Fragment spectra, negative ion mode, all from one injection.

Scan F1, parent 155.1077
66.0097: 16
84.0215: 16
85.0044: 16
113.0614: 17 C6H9O2-
137.0981: 11 C9H13O-
144.0163: 11
155.1076: 100 C9H15O2- (precursor)
Interpretation: Likely formula C9H16O2 ([M-H]-, ion C9H15O2-). tR 24.1 min. CE 40.

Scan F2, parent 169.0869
52.9591: 5
57.0344: 6 C3H5O-
57.9811: 5
66.0348: 6
71.0137: 7 C3H3O2-
125.0971: 100 C8H13O-
154.0098: 5
Interpretation: Likely formula C9H14O3 ([M-H]-, ion C9H13O3-). tR 24.2 min. CE 40.
Chance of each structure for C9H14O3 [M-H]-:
  CC(=O)C1CC(C(=O)O)C1(C)C: 9%
  2,2-dimethyl-4-oxocyclohexane-1-carboxylic acid, CC1(C)CC(=O)CCC1C(=O)O: 8%
  3,3-dimethyl-4-oxocyclohexane-1-carboxylic acid, CC1(C)CC(C(=O)O)CCC1=O: 5%
  2,2-dimethyl-5-oxocyclohexane-1-carboxylic acid, CC1(C)CCC(=O)CC1C(=O)O: 4%
  1-methyl-2-oxabicyclo[2.2.2]octane-3-carboxylic acid, CC12CCC(CC1)C(C(=O)O)O2: 3%
  none of these: 71%

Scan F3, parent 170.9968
59.0136: 8 C2H3O2-
60.9065: 5
71.0677: 6
96.9600: 66 HO4S-
112.0736: 6
127.0765: 35
127.1125: 17
153.0912: 6
170.9969: 100 C3H7O6S- (precursor)
Interpretation: Composition C3H7O6S-; not identified further. tR 24.1 min. CE 40.

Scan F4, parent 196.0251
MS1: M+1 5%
107.0141: 6
117.9286: 6
125.0242: 9 C6H5O3-
135.0083: 28
153.0192: 10 C7H5O4-
160.8922: 4
177.8953: 72
178.9030: 10
181.0016: 100
196.0251: 44 C8H6NO5- (precursor)
Interpretation: Likely formula C8H7NO5 ([M-H]-, ion C8H6NO5-). Likely class: Benzene and substituted derivatives. tR 24.1 min. CE 40.
Chance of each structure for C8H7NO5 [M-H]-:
  5-Nitrovanillin, COc1cc(C=O)cc([N+](=O)[O-])c1O: 60%
  (4-hydroxy-3-methoxyphenyl)-nitromethanone, COc1cc(C(=O)[N+](=O)[O-])ccc1O: 3%
  none of these: 37%

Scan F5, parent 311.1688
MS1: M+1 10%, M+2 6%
79.9570: 2
116.9283: 2
183.0120: 44 C8H7O3S-
184.0201: 5 C8H8O3S-•
197.0275: 4 C9H9O3S-
298.2825: 2
311.1690: 100 C17H27O3S- (precursor)
Interpretation: Likely formula C17H28O3S ([M-H]-, ion C17H27O3S-). tR 24.2 min. CE 40.
Chance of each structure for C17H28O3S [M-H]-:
  4-undecan-3-ylbenzenesulfonic acid, CCCCCCCCC(CC)c1ccc(S(=O)(=O)O)cc1: 13%
  4-undecan-6-ylbenzenesulfonic acid, CCCCCC(CCCCC)c1ccc(S(=O)(=O)O)cc1: 11%
  C11-LAS, CCCCCCC(CCCC)c1ccc(S(=O)(=O)O)cc1: 7%
  4-undecan-2-ylbenzenesulfonic acid, CCCCCCCCCC(C)c1ccc(S(=O)(=O)O)cc1: 7%
  none of these: 62%

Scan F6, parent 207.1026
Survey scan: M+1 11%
61.9882: 16
85.0658: 16 C5H9O-
93.0346: 94 C6H5O-
101.8969: 9
136.8194: 7
137.0244: 100 C7H5O3-
190.9037: 7
207.1024: 64 C12H15O3- (precursor)
Interpretation: Composition C12H15O3-; not identified further. Likely class: Benzene and substituted derivatives. tR 24.0 min. CE 40.

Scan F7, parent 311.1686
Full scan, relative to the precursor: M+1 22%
89.9839: 2
170.0051: 3
173.1082: 2
183.0119: 46 C8H7O3S-
184.0202: 5
188.9396: 2
311.1689: 100 C17H27O3S- (precursor)
Interpretation: Likely formula C17H28O3S ([M-H]-, ion C17H27O3S-). tR 24.0 min. CE 40.
Chance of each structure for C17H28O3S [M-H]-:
  4-undecan-3-ylbenzenesulfonic acid, CCCCCCCCC(CC)c1ccc(S(=O)(=O)O)cc1: 13%
  4-undecan-6-ylbenzenesulfonic acid, CCCCCC(CCCCC)c1ccc(S(=O)(=O)O)cc1: 11%
  C11-LAS, CCCCCCC(CCCC)c1ccc(S(=O)(=O)O)cc1: 7%
  4-undecan-2-ylbenzenesulfonic acid, CCCCCCCCCC(C)c1ccc(S(=O)(=O)O)cc1: 7%
  none of these: 62%

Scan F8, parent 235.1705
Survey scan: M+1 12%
61.9882: 5
177.0919: 3
178.0989: 3
190.8497: 5
205.1239: 9 C13H17O2-
220.1470: 100 C14H20O2-•
235.1705: 9 C15H23O2- (precursor)
Interpretation: Likely formula C15H24O2 ([M-H]-, ion C15H23O2-). tR 24.1 min. CE 40.
Chance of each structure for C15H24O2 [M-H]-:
  2,6-di-tert-butyl-4-methoxyphenol, COc1cc(C(C)(C)C)c(O)c(C(C)(C)C)c1: 31%
  2,5-Di-tert-butyl-4-methoxyphenol, COc1cc(C(C)(C)C)c(O)cc1C(C)(C)C: 16%
  none of these: 53%

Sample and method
MS platform: Thermo Q Exactive HF-X Orbitrap
Preparation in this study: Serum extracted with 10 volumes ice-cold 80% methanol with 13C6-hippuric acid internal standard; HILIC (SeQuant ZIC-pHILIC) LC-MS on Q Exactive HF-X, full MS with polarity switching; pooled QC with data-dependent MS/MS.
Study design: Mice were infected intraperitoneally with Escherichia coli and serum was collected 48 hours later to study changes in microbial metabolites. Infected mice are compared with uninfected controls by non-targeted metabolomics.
Run type: pooled QC
Method: negative ion data-dependent MS/MS
Sample: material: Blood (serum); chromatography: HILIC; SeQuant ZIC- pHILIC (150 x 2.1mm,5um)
Dataset: Aromatic Microbial Metabolite Hippuric Acid Potentiates Pro-Inflammatory Responses in Macrophages through TLR-MyD88 Signaling and Lipid Remodeling - Non-targeted metabolomics of C57BL/6 mice infected with Escherichia coli
